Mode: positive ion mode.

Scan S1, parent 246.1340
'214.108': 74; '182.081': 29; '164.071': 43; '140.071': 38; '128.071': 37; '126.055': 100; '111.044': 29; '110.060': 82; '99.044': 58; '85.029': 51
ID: Likely formula C11H19NO5 ([M+H]+, ion C11H20NO5+). Retention 187 s.
Peak assignments: 85.029 = C4H5O2+ (loss of C7H15NO3); 99.044 = C5H7O2+ (loss of C6H13NO3); 110.060 = C6H8NO+ (loss of C5H12O4); 111.044 = C6H7O2+ (loss of C5H13NO3); 126.055 = C6H8NO2+ (loss of C5H12O3); 128.071 = C6H10NO2+ (loss of C5H10O3); 140.071 = C7H10NO2+ (loss of C4H10O3); 164.071 = C9H10NO2+ (loss of C2H10O3); 182.081 = C9H12NO3+ (loss of C2H8O2); 214.108 = C10H16NO4+ (loss of CH4O)

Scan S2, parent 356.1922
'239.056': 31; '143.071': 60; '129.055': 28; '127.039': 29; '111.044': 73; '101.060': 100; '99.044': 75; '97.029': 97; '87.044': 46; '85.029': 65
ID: Likely formula C14H26O9 ([M+NH4]+, ion C14H30NO9+). Likely class: Organooxygen compounds. Retention 190 s.
Peak assignments: 85.029 = C4H5O2+; 87.044 = C4H7O2+; 97.029 = C5H5O2+; 99.044 = C5H7O2+; 101.060 = C5H9O2+; 111.044 = C6H7O2+; 127.039 = C6H7O3+; 129.055 = C6H9O3+; 143.071 = C7H11O3+

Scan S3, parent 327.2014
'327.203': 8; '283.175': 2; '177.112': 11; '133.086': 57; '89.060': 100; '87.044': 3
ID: Ion formula C14H31O8+; adduct and structure open. Likely class: Organooxygen compounds. Retention 194 s.
Peak assignments: 89.060 = C4H9O2+; 133.086 = C6H13O3+ (loss of C8H18O5); 177.112 = C8H17O4+ (loss of C6H14O4); 327.203 = C14H31O8+ (precursor)

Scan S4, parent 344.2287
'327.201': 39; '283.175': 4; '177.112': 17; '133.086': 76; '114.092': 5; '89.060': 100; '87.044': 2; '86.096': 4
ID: C14H30O8, seen as [M+NH4]+; assigned to heptaethylene glycol, OCCOCCOCCOCCOCCOCCOCCO. Likely class: Organooxygen compounds. Retention 199 s.
Ranked candidates for C14H30O8 [M+NH4]+: heptaethylene glycol, OCCOCCOCCOCCOCCOCCOCCO (0.96); other (0.04)
Peak assignments: 89.060 = C4H9O2+ (*CCOCCO); 133.086 = C6H13O3+ (*CCOCCOCCO); 177.112 = C8H17O4+ (*CCOCCOCCOCCO); 327.201 = C14H31O8+ (loss of NH3)

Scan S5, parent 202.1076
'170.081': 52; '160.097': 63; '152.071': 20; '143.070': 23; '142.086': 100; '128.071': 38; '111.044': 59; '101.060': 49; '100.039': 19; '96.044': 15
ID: Ion formula C9H16NO4+; adduct and structure open. Retention 222 s.
Peak assignments: 96.044 = C5H6NO+ (loss of C4H10O3); 100.039 = C4H6NO2+ (loss of C5H10O2); 101.060 = C5H9O2+ (loss of C4H7NO2); 111.044 = C6H7O2+ (loss of C3H9NO2); 128.071 = C6H10NO2+ (loss of C3H6O2); 142.086 = C7H12NO2+ (loss of C2H4O2); 143.070 = C7H11O3+ (loss of C2H5NO); 152.071 = C8H10NO2+ (loss of CH6O2); 160.097 = C7H14NO3+ (loss of C2H2O); 170.081 = C8H12NO3+ (loss of CH4O)

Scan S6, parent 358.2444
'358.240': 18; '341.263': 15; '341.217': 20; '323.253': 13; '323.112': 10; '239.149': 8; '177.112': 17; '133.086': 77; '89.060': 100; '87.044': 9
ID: Likely formula C15H32O8 ([M+NH4]+, ion C15H36NO8+). Likely class: Organooxygen compounds. Retention 224 s.
Ranked candidates for C15H32O8 [M+NH4]+: COCCOCCOCCOCCOCCOCCOCCO (0.08); OCCCOCCOCCOCCOCCOCCOCCO (0.05); other (0.87)
Peak assignments: 87.044 = C4H7O2+; 89.060 = C4H9O2+; 133.086 = C6H13O3+; 177.112 = C8H17O4+ (loss of C7H19NO4); 239.149 = C10H23O6+ (loss of C5H13NO2); 341.217 = C15H33O8+ (loss of NH3); 358.240 = C15H36NO8+ (precursor)

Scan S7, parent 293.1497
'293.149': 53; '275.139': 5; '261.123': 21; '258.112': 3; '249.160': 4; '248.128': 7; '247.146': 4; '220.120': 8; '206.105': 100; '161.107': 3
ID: Likely formula C15H20N2O4 ([M+H]+, ion C15H21N2O4+). Retention 225 s.
Peak assignments: 206.105 = C11H14N2O2+•; 248.128 = C14H18NO3+ (loss of CH3NO); 249.160 = C14H21N2O2+ (loss of CO2); 261.123 = C14H17N2O3+ (loss of CH4O); 275.139 = C15H19N2O3+ (loss of H2O); 293.149 = C15H21N2O4+ (precursor)

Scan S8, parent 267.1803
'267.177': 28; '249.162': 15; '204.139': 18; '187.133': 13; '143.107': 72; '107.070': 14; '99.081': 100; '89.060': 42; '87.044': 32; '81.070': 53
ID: Likely formula C12H26O6 ([M+H]+, ion C12H27O6+). Likely class: Organooxygen compounds. Retention 225 s.
Peak assignments: 81.070 = C6H9+ (loss of C6H18O6); 87.044 = C4H7O2+ (loss of C8H20O4); 89.060 = C4H9O2+ (loss of C8H18O4); 99.081 = C6H11O+ (loss of C6H16O5); 107.070 = C4H11O3+ (loss of C8H16O3); 143.107 = C8H15O2+ (loss of C4H12O4); 187.133 = C10H19O3+ (loss of C2H8O3)

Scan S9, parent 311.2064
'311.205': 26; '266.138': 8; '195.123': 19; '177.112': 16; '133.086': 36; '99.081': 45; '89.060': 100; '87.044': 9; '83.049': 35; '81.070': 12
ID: Ion formula probably C14H31O7+. Retention 232 s.
Peak assignments: 81.070 = C6H9+; 83.049 = C5H7O+; 87.044 = C4H7O2+; 89.060 = C4H9O2+; 99.081 = C6H11O+; 133.086 = C6H13O3+ (loss of C8H18O4); 177.112 = C8H17O4+ (loss of C6H14O3); 195.123 = C8H19O5+ (loss of C6H12O2); 311.205 = C14H31O7+ (precursor)

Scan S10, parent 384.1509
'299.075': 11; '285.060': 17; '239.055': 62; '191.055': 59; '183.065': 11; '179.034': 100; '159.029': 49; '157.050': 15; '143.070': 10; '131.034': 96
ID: Likely formula C14H22O11 ([M+NH4]+, ion C14H26NO11+). Retention 234 s.
Peak assignments: 131.034 = C5H7O4+; 143.070 = C7H11O3+; 157.050 = C7H9O4+; 159.029 = C6H7O5+; 179.034 = C9H7O4+; 183.065 = C9H11O4+; 191.055 = C7H11O6+ (loss of C7H15NO5); 239.055 = C11H11O6+ (loss of C3H15NO5); 285.060 = C12H13O8+ (loss of C2H13NO3); 299.075 = C13H15O8+ (loss of CH11NO3)

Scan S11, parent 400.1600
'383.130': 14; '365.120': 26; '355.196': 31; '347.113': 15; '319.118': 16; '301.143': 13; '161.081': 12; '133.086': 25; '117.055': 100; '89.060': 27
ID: Likely formula C18H22O9 ([M+NH4]+, ion C18H26NO9+). Retention 244 s.
Peak assignments: 89.060 = C4H9O2+; 117.055 = C5H9O3+; 133.086 = C6H13O3+; 161.081 = C7H13O4+; 319.118 = C17H19O6+ (loss of CH7NO3); 347.113 = C18H19O7+ (loss of 2 H2O + NH3)

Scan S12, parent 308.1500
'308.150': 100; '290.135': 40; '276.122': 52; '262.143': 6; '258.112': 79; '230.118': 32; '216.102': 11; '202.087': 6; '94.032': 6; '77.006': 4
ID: Likely formula C16H21NO5 ([M+H]+, ion C16H22NO5+). Retention 253 s.
Peak assignments: 202.087 = C12H12NO2+ (loss of C4H10O3); 216.102 = C13H14NO2+ (loss of C3H8O3); 230.118 = C14H16NO2+ (loss of C2H6O3); 258.112 = C15H16NO3+ (loss of CH6O2); 276.122 = C15H18NO4+ (loss of CH4O); 308.150 = C16H22NO5+ (precursor)

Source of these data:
Source given for the study: environmental samples
Instrument: Q Exactive
Setting: coral reef, Moorea
Material: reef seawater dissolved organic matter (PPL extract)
Extract: solid-phase extraction (PPL)
Project: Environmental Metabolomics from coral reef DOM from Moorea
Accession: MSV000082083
